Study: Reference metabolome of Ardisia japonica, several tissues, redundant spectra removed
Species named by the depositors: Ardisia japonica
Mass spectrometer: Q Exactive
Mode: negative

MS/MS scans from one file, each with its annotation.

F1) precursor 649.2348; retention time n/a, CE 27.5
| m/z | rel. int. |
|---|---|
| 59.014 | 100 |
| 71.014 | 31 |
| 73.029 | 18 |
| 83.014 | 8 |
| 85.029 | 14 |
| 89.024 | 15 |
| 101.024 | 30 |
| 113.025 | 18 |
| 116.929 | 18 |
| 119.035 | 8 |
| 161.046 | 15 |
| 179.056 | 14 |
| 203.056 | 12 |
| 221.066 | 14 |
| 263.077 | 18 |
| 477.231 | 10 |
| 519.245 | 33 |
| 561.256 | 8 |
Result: Tentative composition C28H41O17-. Confidence 0.77.
Peak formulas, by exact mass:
  561.256 C26H41O13- (C2O4 lost)
  519.245 C24H39O12-
  263.077 C10H15O8-
  221.066 C8H13O7-
  203.056 C8H11O6-
  179.056 C6H11O6-
  161.046 C6H9O5-
  119.035 C4H7O4-
  113.025 C5H5O3-
  101.024 C4H5O3-
  89.024 C3H5O3-
  85.029 C4H5O2-
  83.014 C4H3O2-
  73.029 C3H5O2-
  71.014 C3H3O2-
  59.014 C2H3O2-

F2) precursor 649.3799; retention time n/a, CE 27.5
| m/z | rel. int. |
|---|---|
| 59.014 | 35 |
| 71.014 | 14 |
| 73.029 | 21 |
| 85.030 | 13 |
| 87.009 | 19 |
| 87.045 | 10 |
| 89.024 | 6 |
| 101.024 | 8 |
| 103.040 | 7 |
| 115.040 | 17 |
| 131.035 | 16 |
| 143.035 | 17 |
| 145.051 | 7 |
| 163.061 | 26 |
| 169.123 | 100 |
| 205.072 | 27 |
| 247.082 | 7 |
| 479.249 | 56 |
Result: Ion formula C32H57O13-; adduct and structure open. Confidence 1.00.
Peak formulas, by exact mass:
  479.249 C22H39O11-
  247.082 C10H15O7-
  205.072 C8H13O6-
  169.123 C10H17O2-
  163.061 C6H11O5-
  145.051 C6H9O4-
  143.035 C6H7O4-
  131.035 C5H7O4-
  115.040 C5H7O3-
  103.040 C4H7O3-
  101.024 C4H5O3-
  89.024 C3H5O3-
  87.045 C4H7O2-
  87.009 C3H3O3-
  85.030 C4H5O2-
  73.029 C3H5O2-
  71.014 C3H3O2-
  59.014 C2H3O2-

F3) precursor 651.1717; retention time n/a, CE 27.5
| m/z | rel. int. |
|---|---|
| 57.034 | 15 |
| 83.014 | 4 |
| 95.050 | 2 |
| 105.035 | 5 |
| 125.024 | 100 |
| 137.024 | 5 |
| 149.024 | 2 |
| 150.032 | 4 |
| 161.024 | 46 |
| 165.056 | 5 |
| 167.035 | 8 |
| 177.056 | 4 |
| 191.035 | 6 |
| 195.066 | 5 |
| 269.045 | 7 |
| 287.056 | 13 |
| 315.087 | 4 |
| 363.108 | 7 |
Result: C33H31O14-; most likely C33H32O14 as [M-H]-. No structure assigned. Confidence 0.91.
Peak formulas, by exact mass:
  363.108 C18H19O8-
  287.056 C15H11O6-
  269.045 C15H9O5-
  195.066 C10H11O4-
  191.035 C10H7O4-
  177.056 C10H9O3-
  167.035 C8H7O4-
  165.056 C9H9O3-
  161.024 C9H5O3-
  137.024 C7H5O3-
  125.024 C6H5O3-
  105.035 C7H5O-
  57.034 C3H5O-

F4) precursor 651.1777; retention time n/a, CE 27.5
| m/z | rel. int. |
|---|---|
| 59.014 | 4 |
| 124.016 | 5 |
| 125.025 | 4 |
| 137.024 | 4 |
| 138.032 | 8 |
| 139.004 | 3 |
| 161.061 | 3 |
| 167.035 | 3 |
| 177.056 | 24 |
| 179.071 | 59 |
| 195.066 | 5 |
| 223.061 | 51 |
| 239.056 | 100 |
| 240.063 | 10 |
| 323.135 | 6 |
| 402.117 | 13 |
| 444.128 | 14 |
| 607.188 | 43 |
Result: Tentative composition C26H35O19-. Confidence 0.58.
Peak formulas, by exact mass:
  607.188 C25H35O17- (CO2 lost)
  444.128 C19H24O12-•
  402.117 C17H22O11-•
  323.135 C13H23O9-
  239.056 C11H11O6-
  223.061 C11H11O5-
  195.066 C10H11O4-
  179.071 C10H11O3-
  177.056 C10H9O3-
  137.024 C7H5O3-
  59.014 C2H3O2-

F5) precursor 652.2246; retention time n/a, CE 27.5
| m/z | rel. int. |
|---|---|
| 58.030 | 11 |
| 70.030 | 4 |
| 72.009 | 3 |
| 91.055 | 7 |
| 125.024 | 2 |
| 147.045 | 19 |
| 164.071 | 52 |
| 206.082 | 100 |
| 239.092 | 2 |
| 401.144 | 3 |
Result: Ion C30H38NO15-; neutral C30H39NO15, RDBE 12; structure open.
Peak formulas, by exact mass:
  206.082 C11H12NO3-
  164.071 C9H10NO2-
  147.045 C9H7O2-
  91.055 C7H7-
  70.030 C3H4NO-
  58.030 C2H4NO-

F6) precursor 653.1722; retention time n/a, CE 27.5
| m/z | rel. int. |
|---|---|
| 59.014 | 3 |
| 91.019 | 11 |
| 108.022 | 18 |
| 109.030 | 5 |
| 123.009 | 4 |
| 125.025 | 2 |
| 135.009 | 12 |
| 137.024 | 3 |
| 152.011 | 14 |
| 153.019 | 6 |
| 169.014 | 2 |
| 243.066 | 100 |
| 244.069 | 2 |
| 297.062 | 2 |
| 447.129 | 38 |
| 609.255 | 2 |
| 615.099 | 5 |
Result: C29H33O17-; most likely C29H34O17 as [M-H]-. No structure assigned. Confidence 0.95.
Peak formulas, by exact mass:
  447.129 C22H23O10-
  243.066 C14H11O4-
  153.019 C7H5O4-
  152.011 C7H4O4-•
  109.030 C6H5O2-
  108.022 C6H4O2-•

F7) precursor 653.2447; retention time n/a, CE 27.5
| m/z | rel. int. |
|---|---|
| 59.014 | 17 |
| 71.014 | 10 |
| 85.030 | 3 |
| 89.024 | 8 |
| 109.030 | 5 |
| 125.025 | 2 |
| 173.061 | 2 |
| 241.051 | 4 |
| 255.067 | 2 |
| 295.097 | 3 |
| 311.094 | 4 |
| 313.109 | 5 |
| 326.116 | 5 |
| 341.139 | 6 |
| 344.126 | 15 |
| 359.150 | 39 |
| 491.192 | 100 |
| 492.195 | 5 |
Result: C31H41O15-; most likely C31H42O15 as [M-H]-. No structure assigned. Likely class: Lignan glycosides. Confidence 1.00.
Peak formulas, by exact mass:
  491.192 C25H31O10-
  359.150 C20H23O6-
  344.126 C19H20O6-•
  341.139 C20H21O5-
  313.109 C18H17O5-
  109.030 C6H5O2-
  89.024 C3H5O3-
  71.014 C3H3O2-
  59.014 C2H3O2-

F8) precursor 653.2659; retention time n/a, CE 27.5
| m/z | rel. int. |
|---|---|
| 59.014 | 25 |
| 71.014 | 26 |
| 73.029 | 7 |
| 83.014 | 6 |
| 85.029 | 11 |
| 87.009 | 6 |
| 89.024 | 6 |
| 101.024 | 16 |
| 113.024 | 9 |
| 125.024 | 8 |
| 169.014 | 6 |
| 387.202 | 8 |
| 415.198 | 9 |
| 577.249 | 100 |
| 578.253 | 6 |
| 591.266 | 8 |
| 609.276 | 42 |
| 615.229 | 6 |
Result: Tentative composition C28H45O17-. Confidence 0.81.
Peak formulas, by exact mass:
  609.276 C27H45O15- (CO2 lost)
  591.266 C27H43O14- (CH2O3 lost)
  577.249 C26H41O14- (C2H4O3 lost)
  415.198 C20H31O9-
  387.202 C19H31O8-
  169.014 C7H5O5-
  125.024 C6H5O3-
  113.024 C5H5O3-
  101.024 C4H5O3-
  89.024 C3H5O3-
  87.009 C3H3O3-
  85.029 C4H5O2-
  83.014 C4H3O2-
  73.029 C3H5O2-
  71.014 C3H3O2-
  59.014 C2H3O2-
